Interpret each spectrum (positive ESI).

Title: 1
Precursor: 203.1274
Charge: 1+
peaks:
- [167.107, 33, "C10H15O2+ loss of 2 H2O"]
- [149.096, 72, "C10H13O+ loss of 3 H2O"]
- [139.052, 26]
- [131.086, 13, "C10H11+ loss of H8O4"]
- [121.101, 54, "C9H13+ loss of CH6O4"]
- [107.085, 100, "C8H11+ loss of C2H8O4"]
- [105.070, 17, "C8H9+ loss of C2H10O4"]
- [97.065, 23, "C6H9O+ loss of C4H10O3"]
- [93.070, 30, "C7H9+ loss of C3H10O4"]
- [81.070, 12, "C6H9+ loss of C4H10O4"]
- [79.054, 24, "C6H7+ loss of C4H12O4"]
- [71.049, 21, "C4H7O+ loss of C6H12O3"]
- [61.040, 80]
- [57.034, 21, "C3H5O+ loss of C7H14O3"]
-> Likely formula C10H18O4 ([M+H]+, ion C10H19O4+). RT = 124 s

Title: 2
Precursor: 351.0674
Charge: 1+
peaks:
- [227.057, 13]
- [226.053, 100, "C10H12NO3S+ loss of C2H7NO3S"]
- [174.055, 5, "C10H8NO2+ loss of C2H11NO4S2"]
- [163.095, 3]
- [162.091, 24, "C10H12NO+ loss of C2H7NO5S2"]
- [159.113, 2]
- [121.028, 3]
- [105.034, 3]
- [70.065, 3]
-> Likely formula C12H18N2O6S2 ([M+H]+, ion C12H19N2O6S2+). RT = 120 s.
Candidates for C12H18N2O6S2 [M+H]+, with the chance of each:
- CCCNS(=O)(=O)c1ccc(C(=O)NCCS(=O)(=O)O)cc1 (in silico): 0.19
- something else: 0.81

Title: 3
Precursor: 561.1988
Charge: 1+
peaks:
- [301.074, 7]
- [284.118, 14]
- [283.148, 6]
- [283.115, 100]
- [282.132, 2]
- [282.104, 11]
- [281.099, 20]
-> Unknown. RT = 117 s

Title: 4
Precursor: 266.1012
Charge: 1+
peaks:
- [266.100, 11, "C13H16NO5+ precursor"]
- [220.097, 3, "C12H14NO3+ loss of CH2O2"]
- [162.127, 4]
- [148.060, 35, "C5H10NO4+ from *NC(CCC(=O)O)C(=O)O"]
- [131.053, 6]
- [130.050, 100, "C5H8NO3+ loss of C8H8O2"]
- [120.080, 2]
- [102.055, 21, "C4H8NO2+ loss of C9H8O3"]
- [92.057, 3]
- [91.054, 31, "C7H7+ benzyl/tropylium"]
- [84.044, 23, "C4H6NO+ loss of C9H10O4"]
- [61.040, 2]
-> Level 2: N-Phenylacetylglutamic acid | C13H15NO5 | [M+H]+ | C(=O)(O)C(CCC(=O)O)NC(=O)Cc1ccccc1. Compound class: Carboxylic acids and derivatives. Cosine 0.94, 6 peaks. RT = 119 s

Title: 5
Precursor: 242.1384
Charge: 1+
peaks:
- [242.139, 20, "C12H20NO4+ precursor"]
- [225.112, 11, "C12H17O4+ loss of NH3"]
- [224.128, 44, "C12H18NO3+ loss of H2O"]
- [206.117, 29, "C12H16NO2+ loss of 2 H2O"]
- [201.991, 12]
- [179.126, 17]
- [178.975, 21]
- [178.123, 100, "C11H16NO+ loss of CH2O2 + H2O"]
- [160.964, 22]
- [140.070, 14, "C7H10NO2+ loss of C5H10O2"]
- [132.969, 10]
- [112.076, 17, "C6H10NO+ loss of C6H10O3"]
- [100.076, 6, "C5H10NO+ loss of C7H10O3"]
- [61.040, 19]
-> Likely formula C12H19NO4 ([M+H]+, ion C12H20NO4+). RT = 121 s

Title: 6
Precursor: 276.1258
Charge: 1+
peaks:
- [276.126, 22, "C12H22NO4S+ precursor"]
- [260.103, 14]
- [259.099, 76, "C12H19O4S+ loss of NH3"]
- [199.096, 57, "C10H15O4+ loss of C2H7NS"]
- [182.089, 10]
- [181.086, 90, "C10H13O3+ loss of C2H9NOS"]
- [164.079, 12]
- [163.075, 100, "C10H11O2+ loss of C2H11NO2S"]
- [153.091, 18, "C9H13O2+ loss of C3H9NO2S"]
- [136.084, 8]
- [135.080, 77, "C9H11O+ loss of C3H11NO3S"]
- [121.065, 26, "C8H9O+ loss of C4H13NO3S"]
- [117.070, 14, "C9H9+ loss of C3H13NO4S"]
- [93.070, 23, "C7H9+ loss of C5H13NO4S"]
-> Ion formula C12H22NO4S+; adduct and structure open. RT = 120 s

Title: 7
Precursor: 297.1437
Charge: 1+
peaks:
- [297.144, 45, "C14H21N2O5+ precursor"]
- [279.133, 63, "C14H19N2O4+ loss of H2O"]
- [278.175, 40]
- [237.123, 53, "C12H17N2O3+ loss of C2H4O2"]
- [219.113, 28, "C12H15N2O2+ loss of C2H6O3"]
- [192.102, 28, "C11H14NO2+ loss of C3H7NO3"]
- [191.118, 30, "C11H15N2O+ loss of C3H6O4"]
- [175.123, 100, "C11H15N2+ loss of C3H6O5"]
- [148.112, 50, "C10H14N+ loss of C4H7NO5"]
- [146.096, 23, "C10H12N+ loss of C4H9NO5"]
- [134.096, 24, "C9H12N+ loss of C5H9NO5"]
- [128.071, 22, "C6H10NO2+ loss of C8H11NO3"]
- [122.060, 32, "C7H8NO+ loss of C7H13NO4"]
- [84.081, 23, "C5H10N+"]
-> Likely formula C14H20N2O5 ([M+H]+, ion C14H21N2O5+). RT = 119 s.
Candidates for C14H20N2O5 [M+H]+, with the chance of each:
- CC(=O)NC(CCCCn1c(C=O)ccc1CO)C(=O)O (in silico): 0.07
- CC(=O)OCc1ccc(C=O)n1CCCCC(N)C(=O)O (in silico): 0.03
- something else: 0.90

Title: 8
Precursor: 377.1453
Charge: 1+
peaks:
- [377.145, 100, "C17H21N4O6+ precursor"]
- [359.135, 4, "C17H19N4O5+ loss of H2O"]
- [244.091, 12]
- [243.087, 90, "C12H11N4O2+ from *n1c2nc(=O)[nH]c(=O)c-2nc2cc(C)c(C)cc21"]
- [216.077, 4, "C11H10N3O2+ loss of C6H11NO4"]
- [172.087, 5, "C10H10N3+"]
- [117.055, 2, "C5H9O3+"]
- [99.044, 7, "C5H7O2+"]
- [81.034, 3, "C5H5O+"]
- [75.044, 3, "C3H7O2+"]
- [71.049, 4, "C4H7O+"]
- [71.013, 2, "C3H3O2+"]
- [69.034, 9, "C4H5O+"]
- [57.034, 6, "C3H5O+"]
-> Level 2: Riboflavin | C17H20N4O6 | [M+H]+ | Cc1cc2nc3c(=O)[nH]c(=O)nc-3n(CC(O)C(O)C(O)CO)c2cc1C. RT = 120 s

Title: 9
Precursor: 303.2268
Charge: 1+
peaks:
- [303.227, 100, "C15H31N2O4+ precursor"]
- [286.220, 6]
- [285.216, 32, "C15H29N2O3+ loss of H2O"]
- [267.206, 4, "C15H27N2O2+ loss of 2 H2O"]
- [263.088, 5]
- [243.207, 7, "C13H27N2O2+ loss of C2H4O2"]
- [201.123, 4]
- [198.185, 9, "C12H24NO+ loss of C3H7NO3"]
- [180.175, 27, "C12H22N+ loss of C3H9NO4"]
- [155.117, 5]
- [130.086, 9, "C6H12NO2+ loss of C9H19NO2"]
- [129.102, 4]
- [128.143, 7, "C8H18N+ loss of C7H13NO4"]
- [84.081, 24, "C5H10N+"]
-> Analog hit: a known compound | CC(=O)NC(CCCCNCC(C)O)C(=O)O | [M+H]+ | delta +56.0626 | +C4H8. (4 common, 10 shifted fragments) Formula C15H30N2O4, [M+H]+. The link is tentative. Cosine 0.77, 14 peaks. RT = 124 s

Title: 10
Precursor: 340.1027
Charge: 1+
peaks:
- [340.103, 11, "C15H18NO8+ precursor"]
- [165.074, 11]
- [164.071, 100, "C9H10NO2+ loss of C6H8O6"]
- [159.029, 3]
- [141.018, 5, "C6H5O4+ loss of C9H13NO4"]
- [131.034, 3]
- [113.023, 6, "C5H5O3+"]
- [85.028, 8, "C4H5O2+"]
- [73.029, 3]
-> Likely formula C15H17NO8 ([M+H]+, ion C15H18NO8+). Class: Organooxygen compounds. RT = 114 s.
Candidates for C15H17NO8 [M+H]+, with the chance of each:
- O=C1CCc2cc(OC3OC(C(=O)O)C(O)C(O)C3O)ccc2N1: 0.29
- C=CC(=O)Nc1ccc(OC2OC(C(=O)O)C(O)C(O)C2O)cc1: 0.04
- 5-Hydroxy-6-methoxyindole glucuronide, COc1cc2[nH]ccc2cc1OC1OC(C(=O)O)C(O)C(O)C1O: 0.04
- something else: 0.63

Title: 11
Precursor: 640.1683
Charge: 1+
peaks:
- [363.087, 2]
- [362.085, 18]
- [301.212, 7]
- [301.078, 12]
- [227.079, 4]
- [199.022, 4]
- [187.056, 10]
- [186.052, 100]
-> Not annotated. RT = 116 s

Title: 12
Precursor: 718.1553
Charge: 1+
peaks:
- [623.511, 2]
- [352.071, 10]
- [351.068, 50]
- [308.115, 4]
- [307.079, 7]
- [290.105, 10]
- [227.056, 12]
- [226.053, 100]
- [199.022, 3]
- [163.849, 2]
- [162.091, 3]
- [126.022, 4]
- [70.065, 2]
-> Unknown. RT = 123 s

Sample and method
Organism or sample type: Rattus norvegicus
Mass spectrometer: Q Exactive
Preparation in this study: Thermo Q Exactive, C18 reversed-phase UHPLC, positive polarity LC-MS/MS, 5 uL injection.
Material: urine
Method: C18 RP-UHPLC, Q Exactive, positive mode
